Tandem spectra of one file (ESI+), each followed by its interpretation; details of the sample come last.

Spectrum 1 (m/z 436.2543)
57.0343; 5 "C3H5O+",
69.0343; 19 "C4H5O+",
69.0707; 6 "C5H9+",
69.0914; 5,
81.0342; 5 "C5H5O+",
81.0705; 8 "C6H9+",
83.0499; 7 "C5H7O+",
85.0291; 28 "C4H5O2+",
85.0654; 16 "C5H9O+",
93.0705; 5 "C7H9+",
95.0497; 5 "C6H7O+",
95.0861; 6 "C7H11+",
97.0289; 22 "C5H5O2+",
105.0702; 10 "C8H9+",
107.0861; 10 "C8H11+",
109.0287; 5 "C6H5O2+",
109.0652; 11 "C7H9O+",
109.1016; 5 "C8H13+",
115.0394; 10 "C5H7O3+",
119.0859; 10 "C9H11+",
121.1015; 8 "C9H13+",
127.0390; 8 "C6H7O3+",
133.0497; 7 "C5H9O4+",
133.1013; 13 "C10H13+",
135.0807; 6 "C9H11O+",
139.0390; 11 "C7H7O3+",
145.0498; 6 "C6H9O4+",
151.0390; 11 "C8H7O3+",
155.0341; 5 "C7H7O4+",
167.1066; 6 "C10H15O2+",
171.0655; 10 "C8H11O4+",
177.0547; 6 "C10H9O3+",
209.1539; 7 "C13H21O2+",
221.1537; 28 "C14H21O2+",
239.1641; 100 "C14H23O3+",
240.1678; 5
-> C20H38NO9+; most likely C20H34O9 as [M+NH4]+. No structure assigned. CE 27.5.

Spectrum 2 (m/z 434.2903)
57.0707; 5 "C4H9+",
67.0550; 7 "C5H7+",
69.0706; 14 "C5H9+",
81.0706; 7 "C6H9+",
83.0861; 6 "C6H11+",
89.0600; 6,
123.0443; 100 "C7H7O2+",
149.0597; 12 "C9H9O2+",
161.0600; 14 "C10H9O2+",
165.0547; 17 "C9H9O3+",
175.0748; 6 "C11H11O2+",
189.0909; 20 "C12H13O2+",
191.1076; 13 "C12H15O2+",
203.1063; 14 "C13H15O2+",
207.0652; 11 "C11H11O4+",
217.1223; 11 "C14H17O2+",
233.1169; 8 "C14H17O3+",
238.9365; 5,
315.2317; 33 "C21H31O2+",
357.2437; 34 "C23H33O3+",
375.2515; 6,
434.2884; 26 "C25H40NO5+ (precursor)"
-> C25H40NO5+; most likely C25H36O5 as [M+NH4]+. No structure assigned. CE 27.5.

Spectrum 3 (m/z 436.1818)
85.0291; 8 "C4H5O2+",
109.0652; 6 "C7H9O+",
137.0598; 27 "C8H9O2+",
151.0754; 7 "C9H11O2+",
154.0626; 6,
167.0339; 14 "C8H7O4+",
169.0865; 5 "C9H13O3+",
179.0703; 5 "C10H11O3+",
182.0575; 49 "C9H10O4+•",
196.0730; 16 "C10H12O4+•",
197.0809; 75 "C10H13O4+",
203.1799; 6 "C15H23+",
207.0652; 55 "C11H11O4+",
211.0967; 6 "C11H15O4+",
221.1902; 9 "C15H25O+",
239.0914; 100 "C12H15O5+",
257.1019; 13 "C12H17O6+"
-> C18H30NO11+; most likely C18H26O11 as [M+NH4]+. No structure assigned. CE 27.5.

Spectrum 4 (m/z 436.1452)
53.0394; 10 "C4H5+",
55.0187; 9 "C3H3O+",
57.0344; 15 "C3H5O+",
61.0292; 9 "C2H5O2+",
69.0343; 62 "C4H5O+",
73.0292; 20 "C3H5O2+",
81.0341; 34 "C5H5O+",
85.0290; 100 "C4H5O2+",
87.0084; 30 "C3H3O3+",
87.0447; 14 "C4H7O2+",
97.0289; 75 "C5H5O2+",
99.0445; 14 "C5H7O2+",
105.0186; 26 "C3H5O4+",
107.0494; 10 "C7H7O+",
108.0447; 9,
109.0287; 32 "C6H5O2+",
111.0444; 18 "C6H7O2+",
115.0392; 30 "C5H7O3+",
127.0391; 56 "C6H7O3+",
133.0496; 20 "C5H9O4+",
137.0233; 9 "C7H5O3+",
139.0391; 51 "C7H7O3+",
145.0495; 29 "C6H9O4+",
150.0763; 11 "C5H12NO4+",
155.0337; 11 "C7H7O4+",
159.0288; 20 "C6H7O5+",
163.0390; 16 "C9H7O3+",
171.0653; 67 "C8H11O4+",
181.0501; 10 "C9H9O4+",
195.0654; 27 "C10H11O4+",
213.0755; 24 "C10H13O5+",
231.0492; 12 "C9H11O7+",
237.0759; 16 "C12H13O5+",
239.1642; 23 "C14H23O3+",
261.0764; 10 "C14H13O5+",
279.0861; 19 "C14H15O6+"
-> C17H26NO12+; most likely C17H22O12 as [M+NH4]+. No structure assigned. Class: Organooxygen compounds. CE 27.5.
Chance of each structure for C17H22O12 [M+NH4]+: COc1cc(OC2OC(COC(=O)CC(=O)O)C(O)C(O)C2O)cc(OC)c1O (in silico), p=0.20; something else, p=0.80

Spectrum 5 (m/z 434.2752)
57.0344; 12 "C3H5O+",
61.0292; 6 "C2H5O2+",
67.0551; 8 "C5H7+",
69.0343; 45 "C4H5O+",
79.0549; 10 "C6H7+",
81.0340; 7 "C5H5O+",
81.0705; 19 "C6H9+",
85.0290; 69 "C4H5O2+",
87.0447; 25 "C4H7O2+",
91.0549; 8 "C7H7+",
93.0704; 17 "C7H9+",
95.0860; 24 "C7H11+",
97.0289; 42 "C5H5O2+",
105.0703; 34 "C8H9+",
107.0859; 22 "C8H11+",
109.0285; 6 "C6H5O2+",
109.1015; 15 "C8H13+",
115.0393; 47 "C5H7O3+",
117.0702; 6 "C9H9+",
119.0856; 19 "C9H11+",
121.1015; 13 "C9H13+",
127.0390; 19 "C6H7O3+",
131.0856; 23 "C10H11+",
133.0496; 46 "C5H9O4+",
133.1010; 13 "C10H13+",
135.1166; 10 "C10H15+",
145.0495; 25 "C6H9O4+",
145.1011; 42 "C11H13+",
149.1326; 6 "C11H17+",
159.1169; 24 "C12H15+",
161.1327; 14 "C12H17+",
163.0598; 9 "C6H11O5+",
173.1329; 11 "C13H17+",
201.1638; 100 "C15H21+",
219.1743; 80 "C15H23O+",
237.1848; 28 "C15H25O2+"
-> C21H40NO8+; most likely C21H36O8 as [M+NH4]+. No structure assigned. Class: Prenol lipids. CE 27.5.

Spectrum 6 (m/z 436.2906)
55.0551; 21 "C4H7+",
67.0551; 28 "C5H7+",
69.0343; 9 "C4H5O+",
69.0707; 43 "C5H9+",
71.0498; 9 "C4H7O+",
79.0548; 20 "C6H7+",
81.0705; 81 "C6H9+",
83.0497; 11 "C5H7O+",
83.0862; 16 "C6H11+",
85.0290; 29 "C4H5O2+",
91.0548; 19 "C7H7+",
93.0704; 33 "C7H9+",
95.0497; 9 "C6H7O+",
95.0861; 94 "C7H11+",
97.0288; 10 "C5H5O2+",
97.1017; 10 "C7H13+",
105.0704; 40 "C8H9+",
107.0860; 43 "C8H11+",
109.1015; 69 "C8H13+",
111.0807; 10 "C7H11O+",
111.1170; 12 "C8H15+",
119.0859; 38 "C9H11+",
121.1014; 37 "C9H13+",
123.1170; 26 "C9H15+",
133.1014; 26 "C10H13+",
135.1166; 16 "C10H15+",
137.1324; 16 "C10H17+",
147.1171; 44 "C11H15+",
149.1327; 13 "C11H17+",
151.1486; 8 "C11H19+",
161.1326; 23 "C12H17+",
163.1481; 16 "C12H19+",
165.1279; 13 "C11H17O+",
203.1794; 100 "C15H23+",
221.1897; 36 "C15H25O+",
239.2003; 26 "C15H27O2+"
-> C21H42NO8+; most likely C21H38O8 as [M+NH4]+. No structure assigned. CE 27.5.

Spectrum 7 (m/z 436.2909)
71.0499; 11 "C4H7O+",
81.0705; 19 "C6H9+",
85.0291; 7 "C4H5O2+",
93.0704; 12 "C7H9+",
95.0860; 7 "C7H11+",
105.0703; 5 "C8H9+",
107.0859; 11 "C8H11+",
109.1015; 7 "C8H13+",
135.1169; 21 "C10H15+",
147.1169; 5 "C11H15+",
153.1274; 100 "C10H17O+",
154.1307; 4,
203.1795; 20 "C15H23+",
221.1900; 21 "C15H25O+"
-> C21H42NO8+; most likely C21H38O8 as [M+NH4]+. No structure assigned. CE 27.5.

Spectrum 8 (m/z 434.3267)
55.0551; 5 "C4H7+",
69.0707; 7 "C5H9+",
81.0705; 5 "C6H9+",
83.0861; 5 "C6H11+",
137.0598; 100 "C8H9O2+",
163.0752; 8 "C10H11O2+",
175.0754; 9 "C11H11O2+",
179.0703; 6 "C10H11O3+",
189.0910; 4 "C12H13O2+",
203.1066; 11 "C13H15O2+",
217.1225; 7 "C14H17O2+",
357.2784; 22 "C24H37O2+",
375.2892; 10 "C24H39O3+"
-> Composition C26H44NO4+; not identified further. CE 27.5.

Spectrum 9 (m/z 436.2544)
67.0553; 4 "C5H7+",
69.0342; 5 "C4H5O+",
81.0705; 6 "C6H9+",
85.0291; 14 "C4H5O2+",
85.0656; 7 "C5H9O+",
93.0704; 5 "C7H9+",
95.0495; 5 "C6H7O+",
97.0288; 6 "C5H5O2+",
105.0704; 6 "C8H9+",
107.0860; 7 "C8H11+",
109.0652; 14 "C7H9O+",
113.0600; 6 "C6H9O2+",
119.0857; 5 "C9H11+",
121.1015; 5 "C9H13+",
133.1012; 7 "C10H13+",
135.0807; 4 "C9H11O+",
151.0391; 21 "C8H7O3+",
167.1068; 10 "C10H15O2+",
221.1537; 8 "C14H21O2+",
239.1642; 100 "C14H23O3+",
401.2169; 5 "C20H33O8+"
-> C20H38NO9+; most likely C20H34O9 as [M+NH4]+. No structure assigned. CE 27.5.

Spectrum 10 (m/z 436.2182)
59.0501; 4 "C3H7O+",
67.0551; 7 "C5H7+",
69.0343; 9 "C4H5O+",
79.0550; 7 "C6H7+",
81.0705; 5 "C6H9+",
85.0291; 25 "C4H5O2+",
87.0083; 11,
91.0548; 12 "C7H7+",
93.0705; 71 "C7H9+",
95.0861; 60 "C7H11+",
97.0290; 11 "C5H5O2+",
105.0187; 21,
105.0704; 9 "C8H9+",
107.0493; 5,
107.0860; 73 "C8H11+",
109.0289; 5 "C6H5O2+",
109.1015; 6 "C8H13+",
119.0857; 12 "C9H11+",
123.1169; 4 "C9H15+",
127.0392; 15 "C6H7O3+",
133.1014; 5,
135.1169; 100 "C10H15+",
145.0495; 10 "C6H9O4+",
147.1169; 16,
153.0915; 6,
153.1274; 15 "C10H17O+",
203.1796; 38,
221.1895; 5,
231.0495; 5 "C9H11O7+",
249.0607; 5 "C9H13O8+"
-> Level 3: related to the [M+NH4]+ ion of 2-[(2E)-4-hydroxy-3,7-dimethylocta-2,6-dienoxy]-6-(hydroxymethyl)oxane-3,4,5-triol, CC(C)=CCC(O)C(C)=CCOC1OC(CO)C(O)C(O)C1O, with +C3H2O3 (+86.0004 Da). That gives C19H30O10 ([M+NH4]+). Treat the relationship as a lead only. CE 27.5.

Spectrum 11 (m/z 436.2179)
53.0393; 6 "C4H5+",
55.0186; 5 "C3H3O+",
55.0552; 8 "C4H7+",
57.0344; 5 "C3H5O+",
67.0550; 6 "C5H7+",
69.0344; 20 "C4H5O+",
69.0706; 7 "C5H9+",
71.0498; 9 "C4H7O+",
73.0290; 6 "C3H5O2+",
79.0550; 12 "C6H7+",
81.0341; 18 "C5H5O+",
81.0705; 20 "C6H9+",
85.0290; 53 "C4H5O2+",
87.0083; 22 "C3H3O3+",
91.0548; 17 "C7H7+",
93.0704; 75 "C7H9+",
95.0497; 6 "C6H7O+",
95.0862; 19 "C7H11+",
97.0289; 25 "C5H5O2+",
99.0446; 8 "C5H7O2+",
105.0186; 26 "C3H5O4+",
105.0705; 15 "C8H9+",
107.0860; 100 "C8H11+",
109.0286; 22 "C6H5O2+",
109.0652; 4 "C7H9O+",
109.1016; 5 "C8H13+",
119.0861; 4 "C9H11+",
127.0390; 40 "C6H7O3+",
135.1169; 83 "C10H15+",
137.1323; 7 "C10H17+",
145.0494; 25 "C6H9O4+",
147.1169; 5 "C11H15+",
153.1273; 8 "C10H17O+",
159.0290; 15 "C6H7O5+",
159.1176; 5 "C12H15+",
231.0500; 8 "C9H11O7+"
-> C19H34NO10+; most likely C19H30O10 as [M+NH4]+. No structure assigned. CE 27.5.
Chance of each structure for C19H30O10 [M+NH4]+: CC(C)C1=CC(OC2OC(COC(=O)CC(=O)O)C(O)C(O)C2O)C(C)(O)CC1, p=0.11; CC(C)C1=C(OC2OC(COC(=O)CC(=O)O)C(O)C(O)C2O)CC(C)(O)CC1, p=0.04; something else, p=0.85

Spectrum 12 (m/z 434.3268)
69.0707; 4 "C5H9+",
137.0598; 100 "C8H9O2+",
315.2674; 4 "C22H35O+",
333.2787; 83 "C22H37O2+",
334.2818; 4,
375.2896; 20 "C24H39O3+",
434.3261; 11 "C26H44NO4+ (precursor)"
-> Composition C26H44NO4+; not identified further. CE 27.5.

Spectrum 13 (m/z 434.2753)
67.0551; 8 "C5H7+",
69.0343; 7 "C4H5O+",
79.0550; 9 "C6H7+",
81.0343; 9 "C5H5O+",
81.0706; 20 "C6H9+",
85.0291; 28 "C4H5O2+",
85.0655; 7 "C5H9O+",
87.0083; 6 "C3H3O3+",
93.0705; 21 "C7H9+",
95.0860; 22 "C7H11+",
97.0290; 16 "C5H5O2+",
105.0703; 33 "C8H9+",
106.0292; 16,
107.0859; 20 "C8H11+",
109.1017; 10 "C8H13+",
117.0703; 7 "C9H9+",
119.0858; 20 "C9H11+",
121.1015; 9 "C9H13+",
124.0395; 28,
127.0391; 18 "C6H7O3+",
131.0856; 24 "C10H11+",
133.1014; 13 "C10H13+",
135.1170; 6 "C10H15+",
145.0496; 16 "C6H9O4+",
145.1012; 43 "C11H13+",
159.1171; 26 "C12H15+",
161.1328; 18 "C12H17+",
169.0497; 7 "C8H9O4+",
173.1324; 15 "C13H17+",
189.1643; 14 "C14H21+",
201.1638; 100 "C15H21+",
209.0453; 10 "C10H9O5+",
219.1744; 86 "C15H23O+",
226.0712; 9 "C10H12NO5+",
237.1843; 19 "C15H25O2+",
255.1577; 9
-> Composition C21H40NO8+; not identified further. CE 27.5.

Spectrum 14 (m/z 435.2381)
57.0707; 9 "C4H9+",
67.0551; 11 "C5H7+",
69.0707; 6 "C5H9+",
71.0863; 5 "C5H11+",
79.0549; 7 "C6H7+",
81.0706; 16 "C6H9+",
91.0548; 7 "C7H7+",
93.0705; 11 "C7H9+",
95.0860; 10 "C7H11+",
105.0701; 5 "C8H9+",
107.0859; 8 "C8H11+",
111.0444; 11 "C6H7O2+",
121.0653; 6 "C8H9O+",
121.1015; 4 "C9H13+",
123.0443; 43 "C7H7O2+",
131.0857; 4 "C10H11+",
135.1168; 4 "C10H15+",
137.0234; 4 "C7H5O3+",
137.0596; 10 "C8H9O2+",
149.0598; 40 "C9H9O2+",
163.0755; 15 "C10H11O2+",
177.0912; 4 "C11H13O2+",
325.1999; 5,
399.2161; 12 "C24H31O5+",
417.2271; 100 "C24H33O6+",
418.2285; 7
-> Formula only (level 4): C24H34O7, [M+H]+. CE 27.5.

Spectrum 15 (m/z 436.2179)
71.0499; 13 "C4H7O+",
81.0706; 15 "C6H9+",
85.0291; 4 "C4H5O2+",
93.0705; 12 "C7H9+",
107.0860; 10 "C8H11+",
135.1169; 19 "C10H15+",
153.1274; 100 "C10H17O+"
-> C19H34NO10+; most likely C19H30O10 as [M+NH4]+. No structure assigned. CE 27.5.

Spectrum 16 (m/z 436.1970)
85.0291; 13 "C4H5O2+",
107.0495; 100 "C7H7O+",
153.1274; 5 "C10H17O+",
239.1065; 15 "C16H15O2+",
257.1172; 12 "C16H17O3+"
-> C22H30NO8+; most likely C22H26O8 as [M+NH4]+. No structure assigned. CE 27.5.

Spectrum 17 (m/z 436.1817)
85.0291; 5 "C4H5O2+",
109.0652; 5 "C7H9O+",
137.0597; 20 "C8H9O2+",
154.0623; 5,
167.0340; 12 "C8H7O4+",
169.0859; 5 "C9H13O3+",
179.0699; 5 "C10H11O3+",
182.0574; 39 "C9H10O4+•",
196.0730; 12 "C10H12O4+•",
197.0808; 58 "C10H13O4+",
207.0652; 47 "C11H11O4+",
211.0963; 4 "C11H15O4+",
239.0913; 100 "C12H15O5+",
257.1021; 13 "C12H17O6+"
-> C18H30NO11+; most likely C18H26O11 as [M+NH4]+. No structure assigned. CE 27.5.

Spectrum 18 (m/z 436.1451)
65.0394; 7 "C5H5+",
85.0290; 13 "C4H5O2+",
93.0343; 4 "C6H5O+",
97.0291; 5 "C5H5O2+",
105.0190; 5 "C3H5O4+",
109.0287; 4 "C6H5O2+",
111.0444; 30 "C6H7O2+",
127.0389; 8 "C6H7O3+",
139.0390; 88 "C7H7O3+",
145.0494; 5 "C6H9O4+",
151.0390; 16 "C8H7O3+",
171.0652; 100 "C8H11O4+",
195.0652; 8 "C10H11O4+",
213.0756; 8 "C10H13O5+",
237.0750; 5 "C12H13O5+",
279.0861; 4 "C14H15O6+"
-> C17H26NO12+; most likely C17H22O12 as [M+NH4]+. No structure assigned. CE 27.5.
Chance of each structure for C17H22O12 [M+NH4]+: COc1cc(OC2OC(COC(=O)CC(=O)O)C(O)C(O)C2O)cc(OC)c1O (in silico), p=0.15; COc1cc(O)cc(OC)c1OC1OC(COC(=O)CC(=O)O)C(O)C(O)C1O (in silico), p=0.06; something else, p=0.79

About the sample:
Study organism: Ardisia japonica
Mass spectrometer: Q Exactive
Project: Reference metabolome of Ardisia japonica, several tissues, redundant spectra removed
